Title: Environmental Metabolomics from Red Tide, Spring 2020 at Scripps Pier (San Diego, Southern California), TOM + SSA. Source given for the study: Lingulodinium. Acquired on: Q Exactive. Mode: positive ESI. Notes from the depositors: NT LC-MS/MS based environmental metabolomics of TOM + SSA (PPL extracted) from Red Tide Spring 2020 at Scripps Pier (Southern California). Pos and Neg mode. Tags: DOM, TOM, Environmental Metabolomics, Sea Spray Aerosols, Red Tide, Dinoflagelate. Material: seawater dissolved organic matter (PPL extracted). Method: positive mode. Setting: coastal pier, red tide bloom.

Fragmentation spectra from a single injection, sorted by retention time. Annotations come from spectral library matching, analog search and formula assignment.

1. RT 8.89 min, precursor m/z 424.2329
(115.076,13) <C6H11O2+>; (143.070,22) <C7H11O3+>; (189.091,3); (193.050,100) <C10H9O4+>; (249.112,9) <C14H17O4+>; (259.096,2); (283.133,5); (297.148,3); (315.159,3); (325.143,6) <C20H21O4+ (loss of C2H13NO3)>; (343.154,3); (347.185,4) <C20H27O5+ (loss of C2H7NO2)>; (357.169,7) <C21H25O5+ (loss of CH9NO2)>; (375.180,5) <C21H27O6+ (loss of CH7NO)>; (389.195,3); (407.206,4) <C22H31O7+ (loss of NH3)>
ID: Likely formula C22H30O7 ([M+NH4]+, ion C22H34NO7+). Estimated probability 0.94.

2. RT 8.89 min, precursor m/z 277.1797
(81.070,18) <C6H9+>; (93.070,6) <C7H9+>; (95.086,7) <C7H11+>; (105.070,6) <C8H9+>; (107.086,7) <C8H11+>; (109.065,9) <C7H9O+>; (111.044,12) <C6H7O2+>; (119.086,6) <C9H11+>; (121.101,7) <C9H13+>; (133.101,7) <C10H13+>; (137.060,100) <C8H9O2+>; (147.117,7) <C11H15+>; (149.096,9) <C10H13O+>; (157.101,6) <C12H13+>; (161.096,9) <C11H13O+>; (171.117,7) <C13H15+>; (175.112,9) <C12H15O+>; (203.180,6) <C15H23+ (loss of C2H2O3)>; (217.122,6) <C14H17O2+ (loss of C3H8O)>; (231.174,8) <C16H23O+ (loss of CH2O2)>; (259.169,6) <C17H23O2+ (loss of H2O)>; (277.180,19) <precursor>
ID: The ion is C17H25O3+. Estimated probability 1.00.

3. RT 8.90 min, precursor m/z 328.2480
(81.070,5); (95.086,5); (98.060,3); (98.097,3); (99.081,4); (123.081,5) <C8H11O+>; (135.117,2) <C10H15+>; (140.107,30) <C8H14NO+>; (141.091,5); (158.118,100) <C8H16NO2+>; (176.128,43) <C8H18NO3+>; (310.237,12) <C18H32NO3+ (loss of H2O)>; (328.248,31) <precursor>
ID: Level 3: C18H33NO4 | [M+H]+ | CC(C)CC1NC(=O)CCCCCCCC(C)OC(=O)CC1O or isomer

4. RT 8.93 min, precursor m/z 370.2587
(79.055,37) <C6H7+>; (81.071,41) <C6H9+>; (91.055,54) <C7H7+>; (93.070,39) <C7H9+>; (105.070,50) <C8H9+>; (107.086,29) <C8H11+>; (109.065,35) <C7H9O+>; (117.070,61) <C9H9+>; (119.086,49) <C9H11+>; (129.070,73) <C10H9+>; (131.086,100) <C10H11+>; (133.101,32) <C10H13+>; (141.070,33) <C11H9+>; (143.086,50) <C11H11+>; (145.101,71) <C11H13+>; (155.086,61) <C12H11+>; (157.101,48) <C12H13+>; (161.096,30) <C11H13O+>; (169.101,54) <C13H13+>; (171.117,73) <C13H15+>; (173.096,48) <C12H13O+>; (211.148,50)
ID: Likely formula C20H32O5 ([M+NH4]+, ion C20H36NO5+). Estimated probability 0.95.

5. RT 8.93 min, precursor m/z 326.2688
(80.050,15) <C5H6N+>; (81.070,9) <C6H9+>; (82.066,41) <C5H8N+>; (83.086,6) <C6H11+>; (91.055,4) <C7H7+>; (93.070,6) <C7H9+>; (94.066,14) <C6H8N+>; (95.050,4) <C6H7O+>; (95.086,5) <C7H11+>; (97.102,8) <C7H13+>; (105.070,3); (107.086,4); (110.060,22) <C6H8NO+>; (112.076,10) <C6H10NO+>; (119.086,6) <C9H11+>; (133.101,3); (158.117,4); (181.159,38) <C12H21O+>; (278.248,5) <C18H32NO+ (loss of CH4O2)>; (290.248,12) <C19H32NO+ (loss of 2 H2O)>; (308.258,100) <C19H34NO2+ (loss of H2O)>; (326.270,5) <precursor>
ID: The ion is C19H36NO3+. Estimated probability 0.99.

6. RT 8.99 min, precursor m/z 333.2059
(81.070,15) <C6H9+>; (91.055,12) <C7H7+>; (93.070,13) <C7H9+>; (95.050,14) <C6H7O+>; (105.070,17) <C8H9+>; (107.086,30) <C8H11+>; (109.065,15) <C7H9O+>; (109.102,13) <C8H13+>; (119.086,18) <C9H11+>; (131.086,13) <C10H11+>; (133.101,17) <C10H13+>; (135.081,24) <C9H11O+>; (145.101,14) <C11H13+>; (147.117,23) <C11H15+>; (153.091,15) <C9H13O2+>; (157.101,13) <C12H13+>; (173.096,13) <C12H13O+>; (175.112,72) <C12H15O+>; (283.169,13) <C19H23O2+ (loss of CH6O2)>; (301.180,27) <C19H25O3+ (loss of CH4O)>; (315.195,17) <C20H27O3+ (loss of H2O)>; (333.206,100) <precursor>
ID: Likely formula C20H28O4 ([M+H]+, ion C20H29O4+). Estimated probability 0.83.

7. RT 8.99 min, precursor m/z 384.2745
(79.055,52) <C6H7+>; (81.070,71) <C6H9+>; (91.055,100) <C7H7+>; (93.070,72) <C7H9+>; (95.086,50) <C7H11+>; (105.070,74) <C8H9+>; (107.086,51) <C8H11+>; (117.070,100) <C9H9+>; (119.086,70) <C9H11+>; (129.070,48) <C10H9+>; (131.086,75) <C10H11+>; (133.101,100) <C10H13+>; (139.075,54) <C8H11O2+>; (143.086,49) <C11H11+>; (145.101,59) <C11H13+>; (157.101,56) <C12H13+>; (159.117,48) <C12H15+>; (161.096,99) <C11H13O+>; (169.101,43) <C13H13+>; (173.133,43) <C13H17+>; (183.117,60) <C14H15+>; (201.127,48) <C14H17O+>
ID: The ion is C21H38NO5+. Estimated probability 0.99.

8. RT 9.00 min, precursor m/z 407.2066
(81.070,3); (83.050,4); (109.065,4); (115.076,37) <C6H11O2+>; (133.101,3); (143.070,34) <C7H11O3+>; (149.096,3); (161.096,4); (189.091,8) <C12H13O2+>; (193.050,100) <C10H9O4+>; (199.075,4); (231.101,5) <C14H15O3+>; (249.112,10) <C14H17O4+>; (259.096,3); (283.133,7); (297.149,5) <C19H21O3+>; (315.159,5) <C19H23O4+ (loss of C3H8O3)>; (325.143,7) <C20H21O4+ (loss of C2H10O3)>; (343.154,5) <C20H23O5+ (loss of C2H8O2)>; (357.170,5) <C21H25O5+ (loss of CH6O2)>; (375.180,4) <C21H27O6+ (loss of CH4O)>; (407.204,20) <precursor>
ID: Likely formula C22H30O7 ([M+H]+, ion C22H31O7+). Estimated probability 0.92.

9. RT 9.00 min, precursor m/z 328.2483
(81.071,7); (93.070,5); (95.086,8); (98.097,3); (99.081,5); (107.086,5) <C8H11+>; (123.081,6) <C8H11O+>; (135.117,3) <C10H15+>; (140.107,28) <C8H14NO+>; (141.091,5); (155.106,3); (158.118,100) <C8H16NO2+>; (176.128,43) <C8H18NO3+>; (247.096,3); (261.148,4); (275.164,5); (279.123,3); (279.159,4); (293.175,4); (310.237,13) <C18H32NO3+ (loss of H2O)>; (311.186,4); (328.249,33) <precursor>
ID: [M+H]+ of C18H33NO4; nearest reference CC(C)CC1NC(=O)CCCCCCCC(C)OC(=O)CC1O, or a close isomer.

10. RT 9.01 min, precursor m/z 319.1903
(79.055,44) <C6H7+>; (81.070,50) <C6H9+>; (91.055,47) <C7H7+>; (93.070,61) <C7H9+>; (95.086,36) <C7H11+>; (105.070,54) <C8H9+>; (107.050,65) <C7H7O+>; (107.086,40) <C8H11+>; (109.065,68) <C7H9O+>; (119.086,47) <C9H11+>; (121.065,55) <C8H9O+>; (131.086,59) <C10H11+>; (133.101,45) <C10H13+>; (145.101,49) <C11H13+>; (149.096,49) <C10H13O+>; (159.080,36) <C11H11O+>; (173.096,56) <C12H13O+>; (197.096,37); (269.154,57) <C18H21O2+ (loss of CH6O2)>; (287.164,88) <C18H23O3+ (loss of CH4O)>; (301.181,46) <C19H25O3+ (loss of H2O)>; (319.191,100) <precursor>
ID: The ion is C19H27O4+. Estimated probability 1.00.

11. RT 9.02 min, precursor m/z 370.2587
(79.055,31) <C6H7+>; (81.070,40) <C6H9+>; (83.086,43); (91.055,39) <C7H7+>; (93.070,49) <C7H9+>; (95.050,46) <C6H7O+>; (95.086,61) <C7H11+>; (105.070,46) <C8H9+>; (107.086,50) <C8H11+>; (109.065,100) <C7H9O+>; (109.102,30) <C8H13+>; (117.070,38) <C9H9+>; (119.086,39) <C9H11+>; (129.070,39) <C10H9+>; (131.086,81) <C10H11+>; (135.080,50) <C9H11O+>; (145.101,52) <C11H13+>; (149.096,49) <C10H13O+>; (155.085,33) <C12H11+>; (165.127,52) <C11H17O+>; (171.117,34) <C13H15+>; (211.148,33)
ID: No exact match. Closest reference: 7-hydroxy-1,4a-dimethyl-9-oxo-7-propan-2-yl-2,3,4,4b,5,6,10,10a-octahydrophenanthrene-1-carboxylic acid, CC(C)C1(O)C=C2C(=O)CC3C(C)(C(=O)O)CCCC3(C)C2CC1 ([M+NH4]+ 352.2482), shifted by +18.0106 (+H2O). Ion formula C20H36NO5+. The formula is firmer than the structure.

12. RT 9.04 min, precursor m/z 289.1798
(81.070,12) <C6H9+>; (91.055,13) <C7H7+>; (93.070,14) <C7H9+>; (95.086,12) <C7H11+>; (105.070,14) <C8H9+>; (107.086,18) <C8H11+>; (109.065,15) <C7H9O+>; (119.086,14) <C9H11+>; (121.101,17) <C9H13+>; (131.086,11) <C10H11+>; (145.101,13) <C11H13+>; (147.117,11) <C11H15+>; (149.060,67) <C9H9O2+>; (149.096,16) <C10H13O+>; (157.101,12) <C12H13+>; (169.101,12) <C13H13+>; (173.096,12) <C12H13O+>; (189.128,11) <C13H17O+>; (191.107,20) <C12H15O2+ (loss of C6H10O)>; (229.158,13) <C16H21O+ (loss of C2H4O2)>; (271.169,55) <C18H23O2+ (loss of H2O)>; (289.180,100) <precursor>
ID: Likely formula C18H24O3 ([M+H]+, ion C18H25O3+). Estimated probability 0.85.
